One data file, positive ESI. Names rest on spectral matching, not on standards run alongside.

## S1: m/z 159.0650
159.0655(1000)(C7H11O4+ (precursor)) 141.0913(312) 131.0859(316) 123.1172(209)
117.0704(183) 117.0550(207)(C5H9O3+) 113.0965(305) 113.0601(280)(C6H9O2+)
103.0547(371) 99.0810(285) 99.0446(302)(C5H7O2+) 95.0861(752)
95.0497(157)(C6H7O+) 81.0706(383)(C6H9+) 71.0500(249)(C4H7O+) 69.0707(149)(C5H9+)
67.0552(204)(C5H7+) 57.0344(996)(C3H5O+)
Assignment: The ion is C7H11O4+. Estimated probability 0.99. Eluted at 688 s.

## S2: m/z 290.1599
202.1078(799)(C9H16NO4+) 184.0973(95)(C9H14NO3+) 146.0603(1000)(C9H8NO+) 142.0865(58)(C7H12NO2+)
124.0760(42)(C7H10NO+) 118.0655(238)(C8H8N+) 116.0347(40)(C4H6NO3+)
Assignment: C13H24NO6+; most likely C13H23NO6 as [M+H]+. No structure assigned. Estimated probability 0.97. Eluted at 687 s.

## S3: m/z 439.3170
421.3077(375)(C24H41N2O4+) 403.2964(435)(C24H39N2O3+) 385.2854(327)(C24H37N2O2+) 255.1747(768)
237.1617(156)(C13H21N2O2+) 227.1795(402)(C17H23+) 157.0974(771)(C7H13N2O2+) 149.1326(150)(C11H17+)
131.1182(1000)(C6H15N2O+) 121.1016(219)(C9H13+) 115.0870(412)(C5H11N2O+) 114.0918(972)(C6H12NO+)
109.1016(187)(C8H13+) 107.0860(197)(C8H11+) 95.0862(184)(C7H11+) 93.0705(175)(C7H9+)
81.0706(182)(C6H9+) 72.0815(192)(C4H10N+)
Assignment: C24H43N2O5+; most likely C24H42N2O5 as [M+H]+. No structure assigned. Estimated probability 0.87. Eluted at 685 s.

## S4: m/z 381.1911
345.1697(137)(C20H25O5+) 317.1752(1000)(C19H25O4+) 299.1649(330)(C19H23O3+) 289.1801(834)(C18H25O3+)
271.1697(846)(C18H23O2+) 261.1852(168)(C17H25O2+) 253.1590(181)(C18H21O+) 245.1903(295)(C17H25O+)
243.1746(341)(C17H23O+) 227.1796(217)(C17H23+) 225.1640(259)(C17H21+) 193.1222(169)(C12H17O2+)
175.1120(208)(C12H15O+) 137.0964(174)(C9H13O+) 119.0859(370)(C9H11+) 116.0710(163)
109.1016(279)(C8H13+) 95.0861(151)(C7H11+)
Assignment: C20H29O7+; most likely C20H28O7 as [M+H]+. No structure assigned. Estimated probability 0.83. Eluted at 685 s.

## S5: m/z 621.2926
478.1986(154)(C26H28N3O6+) 462.2033(555)(C26H28N3O5+) 452.2190(684)(C25H30N3O5+) 339.1343(627)(C19H19N2O4+)
338.1264(293)(C19H18N2O4+•) 337.1188(637)(C19H17N2O4+) 313.1545(797)(C18H21N2O3+) 313.1189(127)(C17H17N2O4+)
312.1471(213)(C18H20N2O3+•) 311.1395(1000)(C18H19N2O3+) 297.1239(324)(C17H17N2O3+) 287.1395(385)(C16H19N2O3+)
273.1601(121)(C16H21N2O2+) 166.0865(606)(C9H12NO2+) 164.0708(259)(C9H10NO2+) 148.0759(617)(C9H10NO+)
146.0603(112)(C9H8NO+) 140.0708(611)(C7H10NO2+)
Assignment: C33H41N4O8+; most likely C33H40N4O8 as [M+H]+. No structure assigned. Estimated probability 0.95. Eluted at 685 s.

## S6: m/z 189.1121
189.1125(388)(C9H17O4+ (precursor)) 172.0396(100) 171.1020(188)(C9H15O3+) 153.0913(76)(C9H13O2+)
143.1070(67)(C8H15O2+) 135.0807(73)(C9H11O+) 125.0964(1000)(C8H13O+) 109.1016(55)
107.0860(186)(C8H11+) 97.1017(769)(C7H13+) 93.0705(51)(C7H9+) 83.0862(218)(C6H11+)
81.0706(57)(C6H9+) 79.0549(44)(C6H7+) 69.0707(44)(C5H9+) 69.0344(54)(C4H5O+)
67.0551(63)(C5H7+) 55.0552(115)(C4H7+)
Assignment: [M+H]+ of Azelaic acid (C9H16O4); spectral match. O=C(O)CCCCCCCC(=O)O Lipid shorthand: FA 9:1;O2. Eluted at 684 s.

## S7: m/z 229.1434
193.1228(506)(C12H17O2+) 175.1122(385)(C12H15O+) 165.1277(829)(C11H17O+) 151.1121(189)
147.1171(974)(C11H15+) 135.0807(705) 133.1015(245)(C10H13+) 123.1172(1000)(C9H15+)
123.0810(185)(C8H11O+) 121.1016(210)(C9H13+) 109.1016(189)(C8H13+) 109.0653(430)(C7H9O+)
107.0861(544)(C8H11+) 105.0705(260)(C8H9+) 95.0862(269)(C7H11+) 85.0655(257)(C5H9O+)
83.0863(255)(C6H11+) 81.0706(292)(C6H9+)
Assignment: C12H20O4, [M+H]+: FA 12:2;O2 or an isomer (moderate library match). Eluted at 688 s.

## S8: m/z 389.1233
353.1023(340)(C20H17O6+) 343.1179(45)(C19H19O6+) 335.2209(55) 335.0917(128)(C20H15O5+)
325.1074(324)(C19H17O5+) 307.0968(163)(C19H15O4+) 293.0811(94)(C18H13O4+) 265.0863(40)
217.0497(178)(C12H9O4+) 201.0551(38) 146.0602(34) 137.0598(1000)(C8H9O2+)
123.1170(32) 121.1015(31) 109.1015(34)
Assignment: C20H21O8+; most likely C20H20O8 as [M+H]+. No structure assigned. Estimated probability 0.98. Eluted at 684 s.

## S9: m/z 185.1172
167.1067(1000)(C10H15O2+) 149.0963(230)(C10H13O+) 143.0704(63)(C7H11O3+) 139.1119(479)(C9H15O+)
125.0963(109)(C8H13O+) 125.0600(132)(C7H9O2+) 121.1014(515)(C9H13+) 111.0808(127)(C7H11O+)
109.0652(81)(C7H9O+) 107.0859(256)(C8H11+) 99.0810(59)(C6H11O+) 97.0653(111)(C6H9O+)
95.0861(69)(C7H11+) 93.0704(374)(C7H9+) 81.0705(104)(C6H9+) 79.0549(58)(C6H7+)
69.0707(68)(C5H9+) 57.0344(192)(C3H5O+)
Assignment: C10H17O3+; most likely C10H16O3 as [M+H]+. No structure assigned. Estimated probability 0.84. Eluted at 684 s.

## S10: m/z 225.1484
207.1383(1000)(C13H19O2+) 189.1278(819)(C13H17O+) 161.1327(238)(C12H17+) 161.0963(200)(C11H13O+)
151.0756(321)(C9H11O2+) 149.0964(804)(C10H13O+) 141.0912(561)(C8H13O2+) 137.0964(204)(C9H13O+)
125.0601(170)(C7H9O2+) 123.0808(638)(C8H11O+) 121.1016(255)(C9H13+) 119.0859(236)(C9H11+)
109.0653(296)(C7H9O+) 107.0860(322)(C8H11+) 99.0446(243)(C5H7O2+) 97.0654(238)(C6H9O+)
95.0861(205)(C7H11+) 83.0499(219)(C5H7O+)
Assignment: C13H21O3+; most likely C13H20O3 as [M+H]+. No structure assigned. Estimated probability 0.88. Eluted at 688 s.

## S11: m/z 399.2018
363.1804(133)(C20H27O6+) 345.1701(282)(C20H25O5+) 335.1856(92)(C19H27O5+) 317.1751(1000)(C19H25O4+)
305.1750(67)(C18H25O4+) 299.1647(245)(C19H23O3+) 289.1801(598)(C18H25O3+) 274.1077(68)
271.1696(522)(C18H23O2+) 261.1855(81)(C17H25O2+) 253.1589(88)(C18H21O+) 245.1903(152)(C17H25O+)
243.1746(156)(C17H23O+) 227.1796(111)(C17H23+) 225.1639(118)(C17H21+) 137.0963(82)(C9H13O+)
119.0859(232)(C9H11+) 109.1016(131)(C8H13+)
Assignment: C20H31O8+; most likely C20H30O8 as [M+H]+. No structure assigned. Estimated probability 0.99. Eluted at 684 s.

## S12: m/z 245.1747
227.1639(94) 209.1539(469)(C13H21O2+) 191.1434(102)(C13H19O+) 181.1226(395)(C11H17O2+)
163.1483(143)(C12H19+) 163.1119(235)(C11H15O+) 157.0862(170)(C8H13O3+) 153.1275(1000)(C10H17O+)
135.1170(651)(C10H15+) 121.1015(263)(C9H13+) 111.0809(83)(C7H11O+) 109.1016(104)(C8H13+)
107.0860(193)(C8H11+) 97.0653(86)(C6H9O+) 95.0861(315)(C7H11+) 93.0704(152)(C7H9+)
85.0654(638)(C5H9O+) 81.0705(92)(C6H9+)
Assignment: C13H25O4+; most likely C13H24O4 as [M+H]+. No structure assigned. Estimated probability 0.93. Eluted at 686 s.
Structure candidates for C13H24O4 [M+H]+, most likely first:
- Brassylic acid, O=C(O)CCCCCCCCCCCC(=O)O 7%
- Trihomononactic acid, CCCC(O)C(C)C1CCC(C(C)C(=O)O)O1 4%
- not listed 89%

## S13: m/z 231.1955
213.1849(295)(C13H25O2+) 213.1279(789) 195.1747(603)(C13H23O+) 195.1172(272)
185.1328(532) 177.1641(481)(C13H21+) 159.1170(255) 149.0599(395)
135.1171(267)(C10H15+) 131.0858(237) 121.1015(448)(C9H13+) 117.0702(246)
109.1016(1000)(C8H13+) 107.0860(636)(C8H11+) 95.0861(340)(C7H11+) 81.0706(304)(C6H9+)
79.0549(259)(C6H7+) 71.0499(266)(C4H7O+)
Assignment: C13H27O3+; most likely C13H26O3 as [M+H]+. No structure assigned. Estimated probability 0.97. Eluted at 684 s.

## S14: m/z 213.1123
213.1118(273)(C11H17O4+ (precursor)) 195.1749(147) 195.1382(208) 195.1021(398)(C11H15O3+)
177.0913(424)(C11H13O2+) 167.1069(279)(C10H15O2+) 149.1325(171) 149.0963(1000)(C10H13O+)
135.1171(394)(C10H15+) 121.1015(344)(C9H13+) 111.0809(234)(C7H11O+) 109.1016(292)(C8H13+)
107.0860(455)(C8H11+) 99.0446(220)(C5H7O2+) 97.0654(333)(C6H9O+) 95.0861(166)(C7H11+)
93.0705(306)(C7H9+) 81.0706(214)(C6H9+)
Assignment: The ion is C11H17O4+. Estimated probability 1.00. Eluted at 685 s.

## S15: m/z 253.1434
235.1331(678)(C14H19O3+) 217.1225(1000)(C14H17O2+) 207.1384(321)(C13H19O2+) 193.1226(460)(C12H17O2+)
189.1278(505)(C13H17O+) 175.1120(948)(C12H15O+) 171.1171(500)(C13H15+) 147.1170(545)(C11H15+)
135.0807(333)(C9H11O+) 133.1014(851)(C10H13+) 125.0601(636)(C7H9O2+) 123.0807(504)(C8H11O+)
111.0809(285)(C7H11O+) 107.0860(349)(C8H11+) 105.0703(375)(C8H9+) 97.0653(308)(C6H9O+)
95.0861(373)(C7H11+) 93.0704(312)(C7H9+)
Assignment: The ion is C14H21O4+. Estimated probability 1.00. Eluted at 686 s.

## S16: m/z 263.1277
165.0912(711)(C10H13O2+) 123.0807(1000)(C8H11O+) 95.0861(102)(C7H11+)
Assignment: The ion is C15H19O4+. Estimated probability 0.99. Eluted at 686 s.

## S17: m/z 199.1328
181.1226(229)(C11H17O2+) 163.1119(246)(C11H15O+) 154.1227(247) 140.0470(356)
139.0756(220)(C8H11O2+) 135.1169(261)(C10H15+) 135.0806(342)(C9H11O+) 123.0808(115)(C8H11O+)
121.1015(1000)(C9H13+) 111.1173(155)(C8H15+) 111.0809(138)(C7H11O+) 111.0445(127)(C6H7O2+)
107.0860(325)(C8H11+) 99.0446(758)(C5H7O2+) 95.0861(116)(C7H11+) 95.0497(116)(C6H7O+)
93.0705(270)(C7H9+) 69.0707(297)(C5H9+)
Assignment: C11H19O3+; most likely C11H18O3 as [M+H]+. No structure assigned. Estimated probability 0.95. Eluted at 687 s.

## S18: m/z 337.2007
337.2011(424)(C19H29O5+ (precursor)) 319.1912(664)(C19H27O4+) 301.1805(526)(C19H25O3+) 283.1699(1000)(C19H23O2+)
271.1698(166)(C18H23O2+) 233.1539(659)(C15H21O2+) 153.0913(782)(C9H13O2+) 149.0965(228)(C10H13O+)
147.1172(156)(C11H15+) 145.1014(192)(C11H13+) 131.0859(244)(C10H11+) 121.1016(209)(C9H13+)
119.0859(177)(C9H11+) 109.1017(672)(C8H13+) 105.0704(159)(C8H9+) 95.0861(185)(C7H11+)
93.0705(234)(C7H9+) 81.0706(523)(C6H9+)
Assignment: The ion is C19H29O5+. Estimated probability 0.98. Eluted at 688 s.

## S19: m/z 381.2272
363.2169(231)(C21H31O5+) 345.2062(460)(C21H29O4+) 327.1955(72)(C21H27O3+) 317.1752(161)(C19H25O4+)
299.1644(58)(C19H23O3+) 289.1794(135) 271.1693(144)(C18H23O2+) 245.1900(53)(C17H25O+)
243.1746(51)(C17H23O+) 193.1224(902)(C12H17O2+) 177.1275(45)(C12H17O+) 175.1118(1000)(C12H15O+)
147.1169(237)(C11H15+) 119.0858(92)(C9H11+) 109.1015(60)(C8H13+) 105.0702(81)(C8H9+)
95.0860(49)(C7H11+) 81.0705(45)(C6H9+)
Assignment: The ion is C21H33O6+. Estimated probability 0.99. Eluted at 687 s.

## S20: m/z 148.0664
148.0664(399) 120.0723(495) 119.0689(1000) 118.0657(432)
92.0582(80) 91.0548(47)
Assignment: No annotation. Eluted at 687 s.

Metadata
Organism: Mus musculus
MS platform: Q-Exactive
Study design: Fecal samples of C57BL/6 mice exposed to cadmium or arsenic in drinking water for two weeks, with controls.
Time: 2 weeks exposure
Medium: drinking water
Method: nanoLC Q-Exactive positive DDA
Strain: C57BL/6
Material: feces
Dataset: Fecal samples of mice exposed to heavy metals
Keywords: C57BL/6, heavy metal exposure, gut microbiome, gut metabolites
